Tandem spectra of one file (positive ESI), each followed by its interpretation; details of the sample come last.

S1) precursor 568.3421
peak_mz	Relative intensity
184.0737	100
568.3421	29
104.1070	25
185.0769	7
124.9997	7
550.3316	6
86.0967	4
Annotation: lysophosphatidylcholine; LPC 22:6; C30H50NO7P; [M+H]+. It comes off at 6.8 min.
Fragment ions: 86.0967 = C5H12N+; 104.1070 = C5H14NO+; 124.9997 = C2H6O4P+; 184.0737 = C5H15NO4P+; 550.3316 = C30H49NO6P+ (H2O lost); 568.3421 = C30H51NO7P+ (precursor)

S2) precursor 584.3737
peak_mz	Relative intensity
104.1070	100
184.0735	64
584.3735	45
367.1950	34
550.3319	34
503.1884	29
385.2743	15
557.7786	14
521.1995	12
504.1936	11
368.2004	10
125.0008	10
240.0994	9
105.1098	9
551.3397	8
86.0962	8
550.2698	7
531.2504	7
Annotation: Level 3: LPC 23:5 | C31H54NO7P | [M+H]+. It comes off at 6.8 min.
Fragment ions: 86.0962 = C5H12N+; 104.1070 = C5H14NO+; 125.0008 = C2H6O4P+; 184.0735 = C5H15NO4P+; 240.0994 = C8H19NO5P+; 385.2743 = C25H37O3+ (C6H18NO4P lost); 550.3319 = C30H49NO6P+ (CH6O lost); 584.3735 = C31H55NO7P+ (precursor)

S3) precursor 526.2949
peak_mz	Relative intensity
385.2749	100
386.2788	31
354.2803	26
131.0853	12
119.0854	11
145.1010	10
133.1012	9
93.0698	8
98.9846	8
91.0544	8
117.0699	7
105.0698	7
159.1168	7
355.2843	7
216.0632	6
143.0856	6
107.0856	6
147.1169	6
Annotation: Fragments are those of a lysophosphatidylethanolamine. Mass fits LPE 22:6, C27H44NO7P, as [M+H]+. It comes off at 6.8 min.
Fragment ions: 91.0544 = C7H7+; 93.0698 = C7H9+; 98.9846 = H4O4P+; 105.0698 = C8H9+; 107.0856 = C8H11+; 117.0699 = C9H9+; 119.0854 = C9H11+; 131.0853 = C10H11+; 133.1012 = C10H13+; 143.0856 = C11H11+; 145.1010 = C11H13+; 147.1169 = C11H15+; 159.1168 = C12H15+; 216.0632 = C5H15NO6P+; 354.2803 = C24H36NO+ (C3H9O6P lost); 385.2749 = C25H37O3+ (C2H8NO4P lost)

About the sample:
Source given for the study: food metagenome
MS platform: maXis
Preparation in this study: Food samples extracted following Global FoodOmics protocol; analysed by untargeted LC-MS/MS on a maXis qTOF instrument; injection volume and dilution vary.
Method: dilution 1x
Material: silversides 12
Dataset: GFOP - subsets - Qemistree
